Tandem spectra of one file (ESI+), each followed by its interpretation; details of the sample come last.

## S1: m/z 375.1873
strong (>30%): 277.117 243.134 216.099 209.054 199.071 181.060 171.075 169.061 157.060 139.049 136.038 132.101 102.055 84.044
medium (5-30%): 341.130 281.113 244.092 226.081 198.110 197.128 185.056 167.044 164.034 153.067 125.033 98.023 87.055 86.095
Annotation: Likely formula C15H26N4O7 ([M+H]+, ion C15H27N4O7+). Estimated probability 0.98. Observed at 0.9 min.
Ranked candidates for C15H26N4O7 [M+H]+: Asn-Glu-Leu, CC(C)CC(NC(=O)C(CCC(=O)O)NC(=O)C(N)CC(N)=O)C(=O)O (0.13); Asn-Glu-Ile, CCC(C)C(NC(=O)C(CCC(=O)O)NC(=O)C(N)CC(N)=O)C(=O)O (0.09); other (0.78)
Fragment ions: 84.044 C4H6NO+; 86.095 C5H12N+; 87.055 C3H7N2O+; 98.023 C4H4NO2+; 102.055 C4H8NO2+; 125.033 C5H5N2O2+; 136.038 C7H6NO2+; 139.049 C6H7N2O2+; 153.067 C7H9N2O2+; 157.060 C6H9N2O3+; 164.034 C8H6NO3+; 167.044 C7H7N2O3+; 169.061 C7H9N2O3+; 171.075 C7H11N2O3+; 181.060 C8H9N2O3+; 185.056 C7H9N2O4+; 197.128 C10H17N2O2+; 199.071 C8H11N2O4+; 226.081 C9H12N3O4+; 243.134 C11H19N2O4+; 244.092 C9H14N3O5+; 281.113 C13H17N2O5+ loss of C2H10N2O2

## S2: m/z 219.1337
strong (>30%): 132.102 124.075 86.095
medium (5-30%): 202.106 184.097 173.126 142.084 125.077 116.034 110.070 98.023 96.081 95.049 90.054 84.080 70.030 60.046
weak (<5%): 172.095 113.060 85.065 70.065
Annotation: Likely formula C9H18N2O4 ([M+H]+, ion C9H19N2O4+). Likely class: Carboxylic acids and derivatives. Estimated probability 0.98. Observed at 0.6 min.
Fragment ions: 60.046 C2H6NO+; 70.030 C3H4NO+; 70.065 C4H8N+; 84.080 C5H10N+; 85.065 C5H9O+; 86.095 C5H12N+; 90.054 C3H8NO2+; 95.049 C6H7O+; 96.081 C6H10N+; 98.023 C4H4NO2+; 113.060 C6H9O2+; 116.034 C4H6NO3+; 124.075 C7H10NO+ loss of C2H9NO3; 132.102 C6H14NO2+ loss of C3H5NO2; 172.095 C8H14NO3+ loss of CH5NO; 184.097 C9H14NO3+ loss of H2O + NH3; 202.106 C9H16NO4+ loss of NH3

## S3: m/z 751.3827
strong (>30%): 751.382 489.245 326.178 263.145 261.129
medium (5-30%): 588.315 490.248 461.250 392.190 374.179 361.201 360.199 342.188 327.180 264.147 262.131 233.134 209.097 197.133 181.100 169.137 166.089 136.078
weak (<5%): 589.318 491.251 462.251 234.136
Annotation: No annotation. Observed at 3.6 min.

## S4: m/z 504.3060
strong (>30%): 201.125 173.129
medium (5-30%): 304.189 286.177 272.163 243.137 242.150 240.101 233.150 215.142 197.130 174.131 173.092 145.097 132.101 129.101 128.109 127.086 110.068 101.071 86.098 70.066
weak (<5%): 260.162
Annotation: Likely formula C22H41N5O8 ([M+H]+, ion C22H42N5O8+). Likely class: Carboxylic acids and derivatives. Estimated probability 0.98. Observed at 2.9 min.
Fragment ions: 70.066 C4H8N+; 86.098 C5H12N+; 101.071 C4H9N2O+; 127.086 C6H11N2O+; 129.101 C6H13N2O+; 132.101 C6H14NO2+; 145.097 C6H13N2O2+; 173.092 C7H13N2O3+; 173.129 C8H17N2O2+; 197.130 C10H17N2O2+; 201.125 C9H17N2O3+; 233.150 C10H21N2O4+; 240.101 C15H14NO2+; 242.150 C11H20N3O3+; 243.137 C16H19O2+; 286.177 C13H24N3O4+; 304.189 C13H26N3O5+

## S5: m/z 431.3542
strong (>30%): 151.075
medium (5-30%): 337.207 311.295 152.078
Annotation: Composition C28H47O3+; not identified further. Estimated probability 0.92. Observed at 7.8 min.
Ranked candidates for C28H46O3 [M+H]+: Cc1c(O)cc2c(c1C)OC(C)(CCCC(C)CCCC(C)CCCC(C)C)CC2=O (0.07); CC(=CCC1=C(O)C(C)=C(C)C(=O)C1=O)CCCC(C)CCCC(C)CCCC(C)C (0.05); Cc1c(O)cc2c(c1C)OC(C)(CCCC(C)CCCC(C)CCC1OC1(C)C)CC2 (in silico) (0.03); Cc1c(O)cc2c(c1C)OC(C)(CCCC(C)CCCC(C)CCCC(C)C=O)CC2 (in silico) (0.03); other (0.82)
Fragment ions: 151.075 C9H11O2+; 311.295 C20H39O2+

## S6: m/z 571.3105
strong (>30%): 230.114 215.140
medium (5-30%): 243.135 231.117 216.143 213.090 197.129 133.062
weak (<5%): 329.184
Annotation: Likely formula C25H42N6O9 ([M+H]+, ion C25H43N6O9+). Likely class: Polypeptides. Estimated probability 0.99. Observed at 2.6 min.
Ranked candidates for C25H42N6O9 [M+H]+: CCC(C)C(NC(=O)C(N)CCC(=O)O)C(=O)NC(C(=O)N1CCCC1C(=O)NC(CC(N)=O)C(=O)O)C(C)C (0.49); other (0.51)
Fragment ions: 133.062 C4H9N2O3+; 197.129 C10H17N2O2+; 215.140 C10H19N2O3+; 230.114 C9H16N3O4+

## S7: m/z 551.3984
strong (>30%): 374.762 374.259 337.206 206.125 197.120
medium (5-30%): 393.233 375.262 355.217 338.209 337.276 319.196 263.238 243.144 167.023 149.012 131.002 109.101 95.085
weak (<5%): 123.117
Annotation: Unknown. Observed at 7.7 min.

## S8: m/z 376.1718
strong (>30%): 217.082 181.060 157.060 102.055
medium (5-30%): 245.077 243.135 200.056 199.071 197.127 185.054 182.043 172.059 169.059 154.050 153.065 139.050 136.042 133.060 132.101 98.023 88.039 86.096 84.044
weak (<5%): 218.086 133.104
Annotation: Likely formula C15H25N3O8 ([M+H]+, ion C15H26N3O8+). Likely class: Polypeptides. Estimated probability 0.97. Observed at 1.1 min.
Ranked candidates for C15H25N3O8 [M+H]+: Asp-Glu-Leu, CC(C)CC(NC(=O)C(CCC(=O)O)NC(=O)C(N)CC(=O)O)C(=O)O (0.10); Asp-Glu-Ile, CCC(C)C(NC(=O)C(CCC(=O)O)NC(=O)C(N)CC(=O)O)C(=O)O (0.07); Glu-Asp-Ile, CCC(C)C(NC(=O)C(CC(=O)O)NC(=O)C(N)CCC(=O)O)C(=O)O (0.04); other (0.79)
Fragment ions: 84.044 C4H6NO+; 86.096 C5H12N+; 88.039 C3H6NO2+; 98.023 C4H4NO2+; 102.055 C4H8NO2+; 132.101 C6H14NO2+; 133.060 C4H9N2O3+; 139.050 C6H7N2O2+; 153.065 C7H9N2O2+; 154.050 C7H8NO3+; 157.060 C6H9N2O3+; 169.059 C7H9N2O3+; 172.059 C7H10NO4+; 181.060 C8H9N2O3+; 182.043 C8H8NO4+; 185.054 C7H9N2O4+; 197.127 C10H17N2O2+; 199.071 C8H11N2O4+; 200.056 C8H10NO5+; 217.082 C8H13N2O5+; 243.135 C11H19N2O4+; 245.077 C9H13N2O6+

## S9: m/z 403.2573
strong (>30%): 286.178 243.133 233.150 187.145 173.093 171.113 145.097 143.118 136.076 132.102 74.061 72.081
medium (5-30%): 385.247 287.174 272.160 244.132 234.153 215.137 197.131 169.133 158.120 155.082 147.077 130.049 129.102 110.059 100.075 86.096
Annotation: Likely formula C18H34N4O6 ([M+H]+, ion C18H35N4O6+). Estimated probability 0.99. Observed at 2.6 min.
Fragment ions: 72.081 C4H10N+; 74.061 C3H8NO+; 86.096 C5H12N+; 100.075 C5H10NO+; 110.059 C6H8NO+; 129.102 C6H13N2O+; 130.049 C5H8NO3+; 132.102 C6H14NO2+; 136.076 C8H10NO+; 143.118 C7H15N2O+; 145.097 C6H13N2O2+; 147.077 C5H11N2O3+; 155.082 C7H11N2O2+; 169.133 C9H17N2O+; 171.113 C8H15N2O2+; 173.093 C7H13N2O3+; 187.145 C9H19N2O2+; 197.131 C15H17+; 215.137 C10H19N2O3+; 233.150 C10H21N2O4+; 243.133 C11H19N2O4+; 272.160 C12H22N3O4+; 286.178 C13H24N3O4+; 385.247 C18H33N4O5+ loss of H2O

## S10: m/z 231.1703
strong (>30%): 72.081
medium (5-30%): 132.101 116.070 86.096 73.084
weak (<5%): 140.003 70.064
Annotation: Likely formula C11H22N2O3 ([M+H]+, ion C11H23N2O3+). Likely class: Carboxylic acids and derivatives. Estimated probability 0.99. Observed at 1.3 min.
Fragment ions: 70.064 C4H8N+; 72.081 C4H10N+; 86.096 C5H12N+; 116.070 C5H10NO2+; 132.101 C6H14NO2+ loss of C5H9NO

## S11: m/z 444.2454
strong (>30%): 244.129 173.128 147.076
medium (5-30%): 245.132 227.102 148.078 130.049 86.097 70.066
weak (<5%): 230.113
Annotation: Likely formula C19H33N5O7 ([M+H]+, ion C19H34N5O7+). Estimated probability 1.00. Observed at 1.1 min.
Ranked candidates for C19H33N5O7 [M+H]+: CCC(C)C(NC(=O)C(N)CO)C(=O)N1CCCC1C(=O)NC(CCC(N)=O)C(=O)O (in silico) (0.13); CC(C)CC(NC(=O)C(N)CO)C(=O)N1CCCC1C(=O)NC(CCC(N)=O)C(=O)O (in silico) (0.06); other (0.81)
Fragment ions: 70.066 C4H8N+; 86.097 C5H12N+; 130.049 C5H8NO3+; 147.076 C5H11N2O3+; 173.128 C8H17N2O2+; 227.102 C10H15N2O4+; 230.113 C9H16N3O4+; 244.129 C10H18N3O4+

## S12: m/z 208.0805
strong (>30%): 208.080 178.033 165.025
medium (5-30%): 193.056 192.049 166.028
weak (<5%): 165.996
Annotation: Likely formula C11H13NOS ([M+H]+, ion C11H14NOS+). Estimated probability 0.96. Observed at 5.1 min.
Fragment ions: 178.033 C9H8NOS+ loss of C2H6; 192.049 C10H10NOS+ loss of CH4; 208.080 C11H14NOS+ (precursor)

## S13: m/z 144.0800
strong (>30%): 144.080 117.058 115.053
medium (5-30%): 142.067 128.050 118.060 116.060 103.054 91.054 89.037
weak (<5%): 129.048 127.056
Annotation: Composition C10H10N+; not identified further. Likely class: Indoles and derivatives. Estimated probability 1.00. Observed at 1.3 min.
Fragment ions: 89.037 C7H5+ loss of C3H5N; 91.054 C7H7+ loss of C3H3N; 103.054 C8H7+ loss of C2H3N; 115.053 C9H7+ loss of CH3N; 127.056 C10H7+ loss of NH3; 128.050 C9H6N+ loss of CH4; 144.080 C10H10N+ (precursor)

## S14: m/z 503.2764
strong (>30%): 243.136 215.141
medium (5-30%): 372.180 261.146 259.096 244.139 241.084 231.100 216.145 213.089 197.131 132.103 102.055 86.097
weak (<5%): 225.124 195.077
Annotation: Likely formula C22H38N4O9 ([M+H]+, ion C22H39N4O9+). Likely class: Polypeptides. Estimated probability 0.96. Observed at 3.0 min.
Ranked candidates for C22H38N4O9 [M+H]+: CC(C)CC(N)C(=O)NC(CCC(=O)O)C(=O)NC(CCC(=O)O)C(=O)NC(CC(C)C)C(=O)O (0.27); other (0.73)
Fragment ions: 86.097 C5H12N+; 102.055 C4H8NO2+; 132.103 C6H14NO2+; 195.077 C9H11N2O3+; 225.124 C11H17N2O3+

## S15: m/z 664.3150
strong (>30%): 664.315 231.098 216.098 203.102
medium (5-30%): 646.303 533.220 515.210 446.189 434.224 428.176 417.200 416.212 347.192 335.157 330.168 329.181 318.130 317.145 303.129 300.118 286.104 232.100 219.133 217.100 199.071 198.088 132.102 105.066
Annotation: Likely formula C26H45N7O13 ([M+H]+, ion C26H46N7O13+). Likely class: Carboxylic acids and derivatives. Estimated probability 0.94. Observed at 1.2 min.
Ranked candidates for C26H45N7O13 [M+H]+: CC(C)CC(NC(=O)C(CO)NC(=O)C(CCC(N)=O)NC(=O)C(CO)NC(=O)C(CCC(=O)O)NC(=O)C(N)C(C)O)C(=O)O (in silico) (0.13); other (0.87)
Fragment ions: 105.066 C3H9N2O2+; 132.102 C6H14NO2+; 198.088 C8H12N3O3+; 646.303 C26H44N7O12+ loss of H2O; 664.315 C26H46N7O13+ (precursor)

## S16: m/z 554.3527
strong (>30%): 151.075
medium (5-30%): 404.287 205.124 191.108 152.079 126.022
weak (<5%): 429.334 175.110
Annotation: Likely formula C30H51NO6S ([M+H]+, ion C30H52NO6S+). Likely class: Prenol lipids. Estimated probability 0.93. Observed at 6.9 min.
Ranked candidates for C30H51NO6S [M+H]+: Cc1c(O)cc2c(c1C)OC(C)(CCCC(C)CCCC(C)CCCC(C)C(=O)NCCS(=O)(=O)O)CC2 (in silico) (0.13); other (0.87)
Fragment ions: 126.022 C2H8NO3S+; 151.075 C9H11O2+; 175.110 C12H15O+; 404.287 C21H42NO4S+; 429.334 C28H45O3+

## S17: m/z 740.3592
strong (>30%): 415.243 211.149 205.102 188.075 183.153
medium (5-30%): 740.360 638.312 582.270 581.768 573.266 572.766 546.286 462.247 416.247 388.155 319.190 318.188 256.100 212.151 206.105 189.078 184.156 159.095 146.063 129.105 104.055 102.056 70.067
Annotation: C41H48F2N7O2S+ fits the precursor and fragments; [M+H]+ of C41H47F2N7O2S. Structure not assigned. Observed at 3.6 min.
Fragment ions: 70.067 C4H8N+; 102.056 C4H8NO2+; 146.063 C6H12NOS+; 159.095 C7H15N2S+; 183.153 C12H20F+; 740.360 C41H48F2N7O2S+ (precursor)

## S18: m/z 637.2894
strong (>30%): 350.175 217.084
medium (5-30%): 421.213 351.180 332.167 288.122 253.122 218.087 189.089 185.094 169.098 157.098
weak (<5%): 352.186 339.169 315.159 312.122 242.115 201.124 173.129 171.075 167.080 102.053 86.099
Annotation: Likely formula C28H40N6O11 ([M+H]+, ion C28H41N6O11+). Likely class: Polypeptides. Estimated probability 0.95. Observed at 3.0 min.
Ranked candidates for C28H40N6O11 [M+H]+: CC(NC(=O)C(CC(=O)O)NC(=O)C(N)C(C)O)C(=O)N1CCCC1C(=O)NC(CO)C(=O)NC(Cc1ccccc1)C(=O)O (in silico) (0.10); other (0.90)
Fragment ions: 157.098 C7H13N2O2+; 169.098 C8H13N2O2+; 171.075 C7H11N2O3+; 173.129 C8H17N2O2+; 201.124 C9H17N2O3+; 350.175 C22H24NO3+

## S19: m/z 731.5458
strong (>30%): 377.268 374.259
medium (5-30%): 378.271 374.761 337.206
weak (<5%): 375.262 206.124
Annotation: Composition C42H76NaO8+; not identified further. Estimated probability 0.99. Observed at 7.7 min.

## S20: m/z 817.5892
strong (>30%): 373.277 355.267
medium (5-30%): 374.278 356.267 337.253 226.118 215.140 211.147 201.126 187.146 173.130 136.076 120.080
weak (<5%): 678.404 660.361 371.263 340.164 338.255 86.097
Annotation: Level 3: C24H40O5 | [2M+H]+ | cholic acid or isomer | CC(CCC(=O)O)C1CCC2C3C(O)CC4CC(O)CCC4(C)C3CC(O)C12C Could also be Muricholic acid (CC(CCC(=O)O)C1CCC2C3C(O)C(O)C4CC(O)CCC4(C)C3CCC12C). Compound class: Steroids and steroid derivatives. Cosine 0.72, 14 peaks. Observed at 4.8 min.
Fragment ions: 337.253 C24H33O+; 355.267 C24H35O2+; 373.277 C24H37O3+

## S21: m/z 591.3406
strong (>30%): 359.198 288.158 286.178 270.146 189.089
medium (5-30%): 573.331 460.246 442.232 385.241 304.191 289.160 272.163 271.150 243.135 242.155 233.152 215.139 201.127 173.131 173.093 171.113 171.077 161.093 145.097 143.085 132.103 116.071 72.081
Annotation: Likely formula C25H46N6O10 ([M+H]+, ion C25H47N6O10+). Likely class: Carboxylic acids and derivatives. Estimated probability 0.98. Observed at 2.9 min.
Fragment ions: 72.081 C4H10N+; 116.071 C5H10NO2+; 132.103 C6H14NO2+; 143.085 C11H11+; 145.097 C6H13N2O2+; 161.093 C6H13N2O3+; 171.077 C7H11N2O3+; 171.113 C8H15N2O2+; 173.093 C7H13N2O3+; 173.131 C13H17+; 201.127 C14H17O+; 215.139 C10H19N2O3+; 242.155 C16H20NO+; 304.191 C18H26NO3+; 460.246 C24H34N3O6+

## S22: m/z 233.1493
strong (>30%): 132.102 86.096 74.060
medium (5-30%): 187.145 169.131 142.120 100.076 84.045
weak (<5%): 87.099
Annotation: Level 3: C10H20N2O4 | [M+H]+ | Threonylleucine or isomer | CC(C)CC(NC(=O)C(N)C(C)O)C(=O)O Alternative with the same formula: Thr-Ile (CCC(C)C(NC(=O)C(N)C(C)O)C(=O)O). Class: Organic acids and derivatives / Carboxylic acids and derivatives. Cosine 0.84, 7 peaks. Observed at 0.7 min.
Fragment ions: 74.060 C3H8NO+; 84.045 C4H6NO+; 86.096 C5H12N+; 132.102 C6H14NO2+; 187.145 C9H19N2O2+ loss of CH2O2

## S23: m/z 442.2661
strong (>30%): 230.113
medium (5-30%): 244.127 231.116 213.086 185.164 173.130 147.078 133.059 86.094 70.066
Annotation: Likely formula C20H35N5O6 ([M+H]+, ion C20H36N5O6+). Estimated probability 0.97. Observed at 1.0 min.
Ranked candidates for C20H35N5O6 [M+H]+: CCC(C)C(N)C(=O)NC(C(=O)N1CCCC1C(=O)NC(CC(N)=O)C(=O)O)C(C)C (in silico) (0.08); CC(C)CC(N)C(=O)NC(C(=O)N1CCCC1C(=O)NC(CC(N)=O)C(=O)O)C(C)C (in silico) (0.04); other (0.88)
Fragment ions: 70.066 C4H8N+; 147.078 C5H11N2O3+; 173.130 C8H17N2O2+; 185.164 C10H21N2O+; 213.086 C9H13N2O4+; 230.113 C9H16N3O4+

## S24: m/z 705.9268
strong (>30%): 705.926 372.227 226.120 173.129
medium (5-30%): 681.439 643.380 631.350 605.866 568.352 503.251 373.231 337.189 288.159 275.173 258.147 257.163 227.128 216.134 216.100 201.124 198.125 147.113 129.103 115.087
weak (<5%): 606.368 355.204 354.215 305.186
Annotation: Unassigned. Observed at 3.0 min.

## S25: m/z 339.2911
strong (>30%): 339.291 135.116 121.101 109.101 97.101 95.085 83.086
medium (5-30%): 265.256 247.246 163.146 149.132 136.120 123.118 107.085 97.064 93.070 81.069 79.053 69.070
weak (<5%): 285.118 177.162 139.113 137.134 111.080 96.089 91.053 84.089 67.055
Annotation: Composition C21H39O3+; not identified further. Likely class: Glycerolipids. Estimated probability 1.00. Observed at 8.0 min.
Fragment ions: 67.055 C5H7+; 69.070 C5H9+; 79.053 C6H7+; 81.069 C6H9+; 83.086 C6H11+; 91.053 C7H7+; 93.070 C7H9+; 95.085 C7H11+; 97.064 C6H9O+; 97.101 C7H13+; 107.085 C8H11+; 109.101 C8H13+; 111.080 C7H11O+; 121.101 C9H13+; 123.118 C9H15+; 135.116 C10H15+; 137.134 C10H17+; 139.113 C9H15O+; 149.132 C11H17+; 177.162 C13H21+; 339.291 C21H39O3+ (precursor)

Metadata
Organism: Mus musculus
MS platform: impact
Preparation in this study: C18 reversed-phase UHPLC, Bruker Maxis Impact QTOF, positive polarity data-dependent MS/MS; 5 µL injection; samples in 96-well plates.
Method: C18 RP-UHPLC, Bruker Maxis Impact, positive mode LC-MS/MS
